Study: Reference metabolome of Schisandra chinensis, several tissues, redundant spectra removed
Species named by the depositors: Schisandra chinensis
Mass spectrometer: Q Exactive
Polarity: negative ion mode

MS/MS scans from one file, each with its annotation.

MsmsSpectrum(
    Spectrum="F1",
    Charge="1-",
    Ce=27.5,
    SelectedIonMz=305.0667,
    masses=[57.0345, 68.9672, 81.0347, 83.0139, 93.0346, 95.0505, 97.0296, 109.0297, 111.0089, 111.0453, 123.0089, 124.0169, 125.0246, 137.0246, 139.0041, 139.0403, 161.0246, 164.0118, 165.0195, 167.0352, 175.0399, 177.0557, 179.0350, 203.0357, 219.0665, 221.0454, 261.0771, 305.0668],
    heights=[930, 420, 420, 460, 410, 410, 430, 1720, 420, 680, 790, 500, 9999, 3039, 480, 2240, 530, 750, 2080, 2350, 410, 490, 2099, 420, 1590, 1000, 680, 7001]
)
Epigallocatechin, C15H14O7, [M-H]-, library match (level 2). SMILES Oc1cc(O)c2c(c1)OC(c1cc(O)c(O)c(O)c1)C(O)C2 Stereochemistry is not determined.

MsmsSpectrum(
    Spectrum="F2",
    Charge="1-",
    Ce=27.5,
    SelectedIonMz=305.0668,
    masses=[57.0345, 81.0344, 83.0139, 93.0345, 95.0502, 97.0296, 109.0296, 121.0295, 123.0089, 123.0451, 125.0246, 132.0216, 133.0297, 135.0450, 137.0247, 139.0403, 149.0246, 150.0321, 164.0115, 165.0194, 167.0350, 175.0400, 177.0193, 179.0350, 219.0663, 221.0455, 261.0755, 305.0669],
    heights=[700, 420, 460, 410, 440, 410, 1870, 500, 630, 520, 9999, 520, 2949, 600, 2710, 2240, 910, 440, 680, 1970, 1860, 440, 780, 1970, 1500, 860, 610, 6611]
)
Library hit: Epigallocatechin; C15H14O7; [M-H]-; Oc1cc(O)cc2c1CC(O)C(c1cc(O)c(O)c(O)c1)O2.

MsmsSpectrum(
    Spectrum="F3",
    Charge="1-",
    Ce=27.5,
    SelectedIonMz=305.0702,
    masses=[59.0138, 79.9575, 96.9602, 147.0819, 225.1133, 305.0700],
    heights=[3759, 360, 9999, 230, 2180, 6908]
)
Ion formula C12H17O7S-; adduct and structure open. (p = 1.00)

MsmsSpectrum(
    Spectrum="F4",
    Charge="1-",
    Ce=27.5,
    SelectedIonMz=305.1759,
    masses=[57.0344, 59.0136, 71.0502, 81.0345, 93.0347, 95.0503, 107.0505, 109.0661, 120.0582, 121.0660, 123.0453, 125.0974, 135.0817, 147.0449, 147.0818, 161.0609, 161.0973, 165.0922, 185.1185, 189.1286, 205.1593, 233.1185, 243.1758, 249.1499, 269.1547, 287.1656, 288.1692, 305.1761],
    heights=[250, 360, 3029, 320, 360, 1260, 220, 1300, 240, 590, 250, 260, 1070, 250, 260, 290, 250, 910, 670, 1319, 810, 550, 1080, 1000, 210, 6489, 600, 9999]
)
Ion C18H25O4-, likely [M-H]- of C18H26O4; structure open. (p = 0.99).
Ranked candidates for C18H26O4 [M-H]-: CCC(O)C=CC1C(=O)C=CC1CC=CCCCCC(=O)O 9% | CCC(=O)C=CC1=C(CCCCCCCC(=O)O)C(=O)CC1 (in silico) 5% | not listed 86%

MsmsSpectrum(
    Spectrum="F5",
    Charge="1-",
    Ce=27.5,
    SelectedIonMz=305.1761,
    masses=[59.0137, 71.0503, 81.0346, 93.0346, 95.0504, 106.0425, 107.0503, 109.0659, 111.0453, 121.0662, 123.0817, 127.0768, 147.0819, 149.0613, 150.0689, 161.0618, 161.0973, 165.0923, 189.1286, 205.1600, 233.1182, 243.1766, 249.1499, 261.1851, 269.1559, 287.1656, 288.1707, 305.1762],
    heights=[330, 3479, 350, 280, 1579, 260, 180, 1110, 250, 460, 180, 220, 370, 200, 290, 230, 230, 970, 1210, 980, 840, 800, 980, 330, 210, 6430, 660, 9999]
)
Ion C18H25O4-, likely [M-H]- of C18H26O4; structure open. (p = 0.99).
Ranked candidates for C18H26O4 [M-H]-: CCC(O)C=CC1C(=O)C=CC1CC=CCCCCC(=O)O 9% | CCC(=O)C=CC1=C(CCCCCCCC(=O)O)C(=O)CC1 (in silico) 5% | not listed 86%

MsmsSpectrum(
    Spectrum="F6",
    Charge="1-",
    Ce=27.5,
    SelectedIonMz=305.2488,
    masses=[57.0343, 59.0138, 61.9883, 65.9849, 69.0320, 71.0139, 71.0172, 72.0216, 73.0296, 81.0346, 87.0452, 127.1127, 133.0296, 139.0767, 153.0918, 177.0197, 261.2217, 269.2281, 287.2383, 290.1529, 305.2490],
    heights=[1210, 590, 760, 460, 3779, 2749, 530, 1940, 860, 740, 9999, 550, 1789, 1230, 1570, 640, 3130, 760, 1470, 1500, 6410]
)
Ion C20H33O2-, likely [M-H]- of C20H34O2; structure open. (p = 0.97).
Ranked candidates for C20H34O2 [M-H]-: CC1=CCC(O)C(C)(O)CC=C(C(C)C)CCC(C)=CCC1 11% | not listed 89%

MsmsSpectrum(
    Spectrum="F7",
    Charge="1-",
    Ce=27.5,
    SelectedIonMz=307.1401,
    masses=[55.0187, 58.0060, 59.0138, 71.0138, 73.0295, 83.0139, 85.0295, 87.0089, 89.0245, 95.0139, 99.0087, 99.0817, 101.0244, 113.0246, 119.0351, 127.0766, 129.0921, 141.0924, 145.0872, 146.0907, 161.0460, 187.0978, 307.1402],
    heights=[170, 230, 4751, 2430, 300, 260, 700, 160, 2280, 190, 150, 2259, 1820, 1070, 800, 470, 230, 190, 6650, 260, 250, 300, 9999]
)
Ion formula C13H23O8-; adduct and structure open. (p = 1.00)

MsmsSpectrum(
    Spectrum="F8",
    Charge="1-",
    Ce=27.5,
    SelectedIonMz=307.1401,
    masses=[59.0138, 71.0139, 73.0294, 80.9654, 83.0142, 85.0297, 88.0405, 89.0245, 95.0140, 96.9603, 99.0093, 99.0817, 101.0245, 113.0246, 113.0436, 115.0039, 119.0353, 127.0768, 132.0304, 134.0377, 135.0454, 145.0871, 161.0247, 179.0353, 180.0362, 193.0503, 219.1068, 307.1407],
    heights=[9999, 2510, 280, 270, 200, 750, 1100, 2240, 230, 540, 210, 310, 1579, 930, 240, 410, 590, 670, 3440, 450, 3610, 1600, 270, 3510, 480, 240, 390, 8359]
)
Ion C13H23O8-, likely [M-H]- of C13H24O8; structure open. (p = 0.95)

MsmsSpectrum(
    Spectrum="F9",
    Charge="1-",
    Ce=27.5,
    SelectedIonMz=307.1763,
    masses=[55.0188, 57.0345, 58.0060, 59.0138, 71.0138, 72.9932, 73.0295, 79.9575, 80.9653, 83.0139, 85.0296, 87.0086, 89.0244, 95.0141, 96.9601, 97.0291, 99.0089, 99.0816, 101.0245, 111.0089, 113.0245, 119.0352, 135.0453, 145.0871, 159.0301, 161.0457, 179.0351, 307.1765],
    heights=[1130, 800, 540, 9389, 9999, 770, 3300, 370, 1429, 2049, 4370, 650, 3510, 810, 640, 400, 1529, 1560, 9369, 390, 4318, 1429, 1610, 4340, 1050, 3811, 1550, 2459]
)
Ion C14H27O7-, likely [M-H]- of C14H28O7; structure open. (p = 0.94)

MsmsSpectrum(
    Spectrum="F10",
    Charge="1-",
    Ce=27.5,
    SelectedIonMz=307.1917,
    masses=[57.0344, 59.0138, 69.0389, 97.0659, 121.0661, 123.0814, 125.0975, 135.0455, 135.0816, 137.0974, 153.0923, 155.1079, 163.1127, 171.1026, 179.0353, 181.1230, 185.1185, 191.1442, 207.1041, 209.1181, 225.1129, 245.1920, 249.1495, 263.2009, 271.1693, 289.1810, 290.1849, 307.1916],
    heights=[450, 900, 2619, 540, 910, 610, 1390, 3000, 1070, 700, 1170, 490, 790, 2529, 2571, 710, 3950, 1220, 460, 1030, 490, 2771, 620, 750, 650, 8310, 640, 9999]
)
Ion formula C18H27O4-; adduct and structure open. (p = 1.00)

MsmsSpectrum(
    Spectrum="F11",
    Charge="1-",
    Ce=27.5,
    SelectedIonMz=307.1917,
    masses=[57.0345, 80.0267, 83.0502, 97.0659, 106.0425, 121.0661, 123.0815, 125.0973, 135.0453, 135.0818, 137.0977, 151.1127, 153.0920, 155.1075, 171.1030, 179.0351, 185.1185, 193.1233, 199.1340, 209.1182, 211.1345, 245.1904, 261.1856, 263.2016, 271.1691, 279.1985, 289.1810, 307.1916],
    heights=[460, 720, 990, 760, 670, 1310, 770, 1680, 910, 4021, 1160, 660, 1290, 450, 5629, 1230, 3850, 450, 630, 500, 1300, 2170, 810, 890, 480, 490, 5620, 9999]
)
Ion formula C18H27O4-; adduct and structure open. (p = 1.00)

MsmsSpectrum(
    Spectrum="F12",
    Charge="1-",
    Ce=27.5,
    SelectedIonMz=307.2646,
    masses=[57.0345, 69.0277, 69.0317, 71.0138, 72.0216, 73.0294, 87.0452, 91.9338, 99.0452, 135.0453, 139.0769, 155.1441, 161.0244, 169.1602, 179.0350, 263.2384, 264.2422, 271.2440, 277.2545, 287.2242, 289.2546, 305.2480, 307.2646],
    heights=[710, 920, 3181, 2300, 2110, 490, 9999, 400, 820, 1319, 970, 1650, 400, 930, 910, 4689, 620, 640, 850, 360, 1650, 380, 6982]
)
Ion C20H35O2-, likely [M-H]- of C20H36O2; structure open. (p = 0.98)

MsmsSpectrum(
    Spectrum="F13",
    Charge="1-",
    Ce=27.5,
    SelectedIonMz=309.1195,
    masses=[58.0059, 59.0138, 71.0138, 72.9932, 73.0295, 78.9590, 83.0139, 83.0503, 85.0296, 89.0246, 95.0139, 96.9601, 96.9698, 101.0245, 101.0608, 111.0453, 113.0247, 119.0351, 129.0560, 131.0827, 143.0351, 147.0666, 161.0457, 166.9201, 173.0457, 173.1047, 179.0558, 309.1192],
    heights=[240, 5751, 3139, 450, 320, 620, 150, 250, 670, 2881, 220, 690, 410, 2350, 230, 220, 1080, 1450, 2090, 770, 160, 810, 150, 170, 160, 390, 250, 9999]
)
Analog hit: Trehalose | OCC1OC(OC2OC(CO)C(O)C(O)C2O)C(O)C(O)C1O | [M-H]- | delta -31.9898 | -O2. (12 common, 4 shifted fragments) That gives C12H22O9 ([M-H]-). Most simply two oxygens fewer, position undetermined. The formula is firmer than the structure.

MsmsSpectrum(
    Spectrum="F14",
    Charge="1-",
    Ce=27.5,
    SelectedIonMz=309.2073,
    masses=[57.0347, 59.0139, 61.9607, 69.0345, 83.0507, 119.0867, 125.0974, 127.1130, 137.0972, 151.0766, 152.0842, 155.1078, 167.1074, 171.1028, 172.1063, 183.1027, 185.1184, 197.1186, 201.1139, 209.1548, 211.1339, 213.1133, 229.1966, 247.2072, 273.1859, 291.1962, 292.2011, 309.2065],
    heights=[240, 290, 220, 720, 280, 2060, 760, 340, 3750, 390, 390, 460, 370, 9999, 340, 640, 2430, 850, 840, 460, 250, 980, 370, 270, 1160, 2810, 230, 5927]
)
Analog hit: FA 18:2;O3 | [M-H]- | delta -18.0106 | -H2O. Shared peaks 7, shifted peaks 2. Ion formula C18H29O4-. Treat the relationship as a lead only.

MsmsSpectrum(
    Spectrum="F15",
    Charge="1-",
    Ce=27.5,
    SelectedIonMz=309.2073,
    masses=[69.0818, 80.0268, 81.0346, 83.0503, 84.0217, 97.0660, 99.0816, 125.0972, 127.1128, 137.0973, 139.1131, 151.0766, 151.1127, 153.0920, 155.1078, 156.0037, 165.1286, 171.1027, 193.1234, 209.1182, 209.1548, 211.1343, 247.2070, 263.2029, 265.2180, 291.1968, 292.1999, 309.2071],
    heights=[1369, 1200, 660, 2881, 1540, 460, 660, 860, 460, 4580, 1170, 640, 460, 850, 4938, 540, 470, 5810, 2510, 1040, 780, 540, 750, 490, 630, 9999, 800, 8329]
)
Ion formula C18H29O4-; adduct and structure open. (p = 1.00)

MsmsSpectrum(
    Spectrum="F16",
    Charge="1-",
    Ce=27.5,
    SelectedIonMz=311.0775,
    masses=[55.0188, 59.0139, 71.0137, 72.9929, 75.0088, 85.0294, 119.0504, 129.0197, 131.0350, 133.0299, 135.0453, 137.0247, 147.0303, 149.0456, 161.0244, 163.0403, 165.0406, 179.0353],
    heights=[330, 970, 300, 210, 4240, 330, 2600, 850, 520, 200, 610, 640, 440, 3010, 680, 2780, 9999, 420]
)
Ion C14H15O8-, likely [M-H]- of C14H16O8; structure open. Class: Cinnamic acids and derivatives. (p = 0.97)

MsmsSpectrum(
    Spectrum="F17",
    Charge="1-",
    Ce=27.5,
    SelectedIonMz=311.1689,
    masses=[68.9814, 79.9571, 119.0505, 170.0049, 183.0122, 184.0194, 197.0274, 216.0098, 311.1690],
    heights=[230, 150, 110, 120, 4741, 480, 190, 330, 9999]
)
Ion C17H27O3S-, likely [M-H]- of C17H28O3S; structure open. (p = 0.99).
Ranked candidates for C17H28O3S [M-H]-: 4-undecan-3-ylbenzenesulfonic acid, CCCCCCCCC(CC)c1ccc(S(=O)(=O)O)cc1 13% | 4-undecan-6-ylbenzenesulfonic acid, CCCCCC(CCCCC)c1ccc(S(=O)(=O)O)cc1 11% | C11-LAS, CCCCCCC(CCCC)c1ccc(S(=O)(=O)O)cc1 7% | 4-undecan-2-ylbenzenesulfonic acid, CCCCCCCCCC(C)c1ccc(S(=O)(=O)O)cc1 7% | not listed 62%

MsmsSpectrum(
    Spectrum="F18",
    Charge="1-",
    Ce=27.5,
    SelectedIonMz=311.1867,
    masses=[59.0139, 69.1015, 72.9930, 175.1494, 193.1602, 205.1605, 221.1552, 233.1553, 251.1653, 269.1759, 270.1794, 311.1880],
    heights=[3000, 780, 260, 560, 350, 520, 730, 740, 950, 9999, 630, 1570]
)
Ion C17H27O5-, likely [M-H]- of C17H28O5; structure open. (p = 0.97)

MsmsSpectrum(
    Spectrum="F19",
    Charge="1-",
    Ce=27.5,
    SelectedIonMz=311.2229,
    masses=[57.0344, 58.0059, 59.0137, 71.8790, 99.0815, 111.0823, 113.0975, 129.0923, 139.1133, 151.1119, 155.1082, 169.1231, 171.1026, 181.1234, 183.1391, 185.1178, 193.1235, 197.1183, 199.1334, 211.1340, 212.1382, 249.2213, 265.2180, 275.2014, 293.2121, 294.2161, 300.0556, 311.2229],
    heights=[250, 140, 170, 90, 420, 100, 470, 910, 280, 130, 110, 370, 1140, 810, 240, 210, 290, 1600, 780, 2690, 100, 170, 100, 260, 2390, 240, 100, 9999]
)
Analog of FA 18:2;O; mass difference +15.9949, +O. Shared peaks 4, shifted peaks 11. So [M-H]- of C18H32O4. Treat the relationship as a lead only.

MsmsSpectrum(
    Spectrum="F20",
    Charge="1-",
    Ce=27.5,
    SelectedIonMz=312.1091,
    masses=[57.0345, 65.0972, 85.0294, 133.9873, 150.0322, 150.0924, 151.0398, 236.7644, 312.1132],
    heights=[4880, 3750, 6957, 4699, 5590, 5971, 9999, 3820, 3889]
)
Ion formula probably C14H18NO7-. (p = 0.59)

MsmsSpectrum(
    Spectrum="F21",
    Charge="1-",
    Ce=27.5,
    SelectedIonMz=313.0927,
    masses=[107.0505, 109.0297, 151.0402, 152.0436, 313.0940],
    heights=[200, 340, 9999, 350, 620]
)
Ion C14H17O8-, likely [M-H]- of C14H18O8; structure open. (p = 0.99)

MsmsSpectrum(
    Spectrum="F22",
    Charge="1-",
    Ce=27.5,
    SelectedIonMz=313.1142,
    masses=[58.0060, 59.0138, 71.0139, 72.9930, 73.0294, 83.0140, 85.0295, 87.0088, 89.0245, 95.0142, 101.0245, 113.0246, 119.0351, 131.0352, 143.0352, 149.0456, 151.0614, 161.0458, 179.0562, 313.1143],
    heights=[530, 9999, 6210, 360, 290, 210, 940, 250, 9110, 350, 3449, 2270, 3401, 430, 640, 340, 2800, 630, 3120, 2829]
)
Ion formula C11H21O10-; adduct and structure open. (p = 1.00)
